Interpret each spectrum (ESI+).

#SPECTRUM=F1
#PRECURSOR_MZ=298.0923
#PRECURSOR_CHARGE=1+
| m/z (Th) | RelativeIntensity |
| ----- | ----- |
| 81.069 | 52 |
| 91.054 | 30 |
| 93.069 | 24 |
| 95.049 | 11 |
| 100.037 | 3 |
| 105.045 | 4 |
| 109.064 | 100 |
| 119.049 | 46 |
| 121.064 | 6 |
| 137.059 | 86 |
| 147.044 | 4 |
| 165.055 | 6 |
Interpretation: Ion formula C13H16NO7+; adduct and structure open. Likely class: Carboxylic acids and derivatives. Confidence 0.99. RT = 478 s.
Annotated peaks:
- 81.069: C6H9+
- 91.054: C7H7+
- 93.069: C7H9+
- 95.049: C6H7O+
- 109.064: C7H9O+
- 119.049: C8H7O+
- 121.064: C8H9O+
- 137.059: C8H9O2+
- 147.044: C9H7O2+
- 165.055: C9H9O3+

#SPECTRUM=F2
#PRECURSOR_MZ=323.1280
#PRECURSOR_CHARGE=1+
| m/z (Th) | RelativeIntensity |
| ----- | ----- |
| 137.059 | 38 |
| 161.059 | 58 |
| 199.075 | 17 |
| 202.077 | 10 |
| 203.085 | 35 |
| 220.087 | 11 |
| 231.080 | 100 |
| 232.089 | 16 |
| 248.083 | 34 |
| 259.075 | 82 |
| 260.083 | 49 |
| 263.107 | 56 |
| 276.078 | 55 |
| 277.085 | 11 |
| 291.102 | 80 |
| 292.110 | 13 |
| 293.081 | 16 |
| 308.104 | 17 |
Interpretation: Ion formula C20H19O4+; adduct and structure open. Confidence 1.00. RT = 494 s.
Annotated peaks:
- 137.059: C8H9O2+
- 161.059: C10H9O2+
- 199.075: C13H11O2+
- 203.085: C16H11+
- 220.087: C16H12O+•
- 231.080: C17H11O+ loss of C3H8O3
- 248.083: C17H12O2+•
- 259.075: C18H11O2+ loss of C2H8O2
- 260.083: C18H12O2+•
- 263.107: C18H15O2+ loss of C2H4O2
- 276.078: C18H12O3+•
- 277.085: C18H13O3+ loss of C2H6O
- 291.102: C19H15O3+ loss of CH4O
- 293.081: C18H13O4+ loss of C2H6
- 308.104: C19H16O4+•

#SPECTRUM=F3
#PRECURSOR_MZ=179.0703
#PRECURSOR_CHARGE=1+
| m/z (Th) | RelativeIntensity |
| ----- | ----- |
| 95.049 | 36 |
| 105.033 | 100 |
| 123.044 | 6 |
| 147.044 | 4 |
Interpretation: Likely formula C10H10O3 ([M+H]+, ion C10H11O3+). Confidence 0.97. RT = 462 s.
Annotated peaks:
- 95.049: C6H7O+ loss of C4H4O2
- 105.033: C7H5O+ loss of C3H6O2
- 123.044: C7H7O2+ loss of C3H4O
- 147.044: C9H7O2+ loss of CH4O
Chance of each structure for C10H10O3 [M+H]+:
- Ethyl benzoylformate, CCOC(=O)C(=O)c1ccccc1 0.30
- methyl 3-oxo-3-phenylpropanoate, COC(=O)CC(=O)c1ccccc1 0.09
- something else 0.61

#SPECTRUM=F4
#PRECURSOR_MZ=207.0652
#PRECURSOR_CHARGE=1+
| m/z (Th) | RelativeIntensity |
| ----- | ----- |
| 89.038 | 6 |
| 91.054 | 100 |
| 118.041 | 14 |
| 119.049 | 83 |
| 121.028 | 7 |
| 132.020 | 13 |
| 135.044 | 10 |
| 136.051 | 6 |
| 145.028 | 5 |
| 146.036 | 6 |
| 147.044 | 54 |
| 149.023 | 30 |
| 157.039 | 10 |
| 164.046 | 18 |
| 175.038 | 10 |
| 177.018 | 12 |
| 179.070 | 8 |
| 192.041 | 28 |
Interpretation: [M+H-H2O]+ of Sinapic acid (C11H12O5); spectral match. COc1cc(C=CC(=O)O)cc(OC)c1O. Class: Phenylpropanoids and polyketides > Cinnamic acids and derivatives. RT = 467 s.
Annotated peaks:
- 89.038: C7H5+
- 91.054: C7H7+ benzyl/tropylium
- 118.041: C8H6O+•
- 119.049: C8H7O+ loss of C3H4O3
- 121.028: C7H5O2+ loss of C4H6O2
- 135.044: C8H7O2+ loss of C3H4O2
- 145.028: C9H5O2+ loss of C2H6O2
- 147.044: C9H7O2+ coumaroyl acylium
- 149.023: C8H5O3+ loss of C3H6O
- 164.046: C9H8O3+•
- 175.038: C10H7O3+ loss of CH4O
- 177.018: C9H5O4+ loss of C2H6
- 179.070: C10H11O3+ loss of CO
- 192.041: C10H8O4+•

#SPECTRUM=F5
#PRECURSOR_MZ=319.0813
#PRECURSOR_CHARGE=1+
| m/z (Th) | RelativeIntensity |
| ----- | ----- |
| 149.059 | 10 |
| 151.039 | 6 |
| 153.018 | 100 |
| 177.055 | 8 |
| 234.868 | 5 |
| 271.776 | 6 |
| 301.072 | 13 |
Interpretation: Likely formula C16H14O7 ([M+H]+, ion C16H15O7+). Confidence 0.97. RT = 457 s.
Annotated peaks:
- 149.059: C9H9O2+
- 151.039: C8H7O3+
- 153.018: C7H5O4+
- 177.055: C10H9O3+

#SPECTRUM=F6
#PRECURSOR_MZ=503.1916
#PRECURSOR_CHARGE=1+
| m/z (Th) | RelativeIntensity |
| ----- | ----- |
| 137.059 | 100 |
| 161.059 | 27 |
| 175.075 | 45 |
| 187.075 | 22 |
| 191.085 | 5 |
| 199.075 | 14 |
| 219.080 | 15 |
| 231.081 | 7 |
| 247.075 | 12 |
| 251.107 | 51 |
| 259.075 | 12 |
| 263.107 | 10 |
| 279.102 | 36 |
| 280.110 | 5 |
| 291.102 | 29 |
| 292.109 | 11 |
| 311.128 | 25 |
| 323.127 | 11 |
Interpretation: [M+H-H2O]+, C26H32O11, COc1cc(C2Oc3c(OC)cc(C=CCO)cc3C2CO)ccc1OC1OC(CO)C(O)C(O)C1O, Dehydrodiconiferyl alcohol 4-O-beta-D-glucopyranoside [level 2] Regioisomers cannot be ruled out by MS2. Belongs to 2-arylbenzofuran flavonoids. RT = 491 s.
Annotated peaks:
- 137.059: C8H9O2+
- 161.059: C10H9O2+
- 175.075: C11H11O2+
- 187.075: C12H11O2+
- 191.085: C15H11+
- 199.075: C13H11O2+
- 219.080: C16H11O+
- 247.075: C17H11O2+
- 251.107: C17H15O2+
- 259.075: C18H11O2+
- 263.107: C18H15O2+
- 323.127: C20H19O4+

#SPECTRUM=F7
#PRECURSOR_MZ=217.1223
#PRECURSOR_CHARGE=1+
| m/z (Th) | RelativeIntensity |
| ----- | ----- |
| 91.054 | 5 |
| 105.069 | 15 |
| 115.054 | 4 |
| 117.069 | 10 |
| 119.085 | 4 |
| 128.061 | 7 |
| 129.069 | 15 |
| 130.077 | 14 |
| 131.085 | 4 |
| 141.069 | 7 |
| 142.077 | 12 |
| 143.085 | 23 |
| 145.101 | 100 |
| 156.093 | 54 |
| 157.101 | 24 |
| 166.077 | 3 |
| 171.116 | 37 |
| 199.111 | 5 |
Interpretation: Ion formula C14H17O2+; adduct and structure open. Confidence 1.00. RT = 471 s.
Annotated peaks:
- 91.054: C7H7+
- 105.069: C8H9+
- 117.069: C9H9+
- 129.069: C10H9+ loss of C4H8O2
- 130.077: C10H10+•
- 141.069: C11H9+ loss of C3H8O2
- 142.077: C11H10+•
- 143.085: C11H11+ loss of C3H6O2
- 145.101: C11H13+ loss of C3H4O2
- 156.093: C12H12+•
- 157.101: C12H13+ loss of C2H4O2
- 171.116: C13H15+ loss of CH2O2
- 199.111: C14H15O+ loss of H2O

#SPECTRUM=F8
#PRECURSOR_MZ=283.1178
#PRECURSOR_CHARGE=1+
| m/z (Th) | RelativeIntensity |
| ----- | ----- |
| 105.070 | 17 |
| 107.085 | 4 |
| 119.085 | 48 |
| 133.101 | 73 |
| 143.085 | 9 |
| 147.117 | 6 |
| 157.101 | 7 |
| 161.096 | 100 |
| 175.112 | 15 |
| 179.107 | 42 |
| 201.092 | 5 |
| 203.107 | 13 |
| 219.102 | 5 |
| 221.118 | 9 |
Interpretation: Ion formula C14H19O6+; adduct and structure open. Confidence 1.00. RT = 447 s.
Annotated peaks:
- 105.070: C8H9+
- 107.085: C8H11+
- 119.085: C9H11+
- 133.101: C10H13+
- 143.085: C11H11+
- 147.117: C11H15+
- 157.101: C12H13+
- 161.096: C11H13O+
- 175.112: C12H15O+
- 179.107: C11H15O2+
- 203.107: C13H15O2+ loss of CH4O4

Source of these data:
Organism: Sorghum bicolor
Instrument: Orbitrap Fusion
Material: root
Method: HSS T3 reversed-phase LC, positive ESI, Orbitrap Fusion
Strain: accession PI56
Study: Sorghum Root Metabolomics
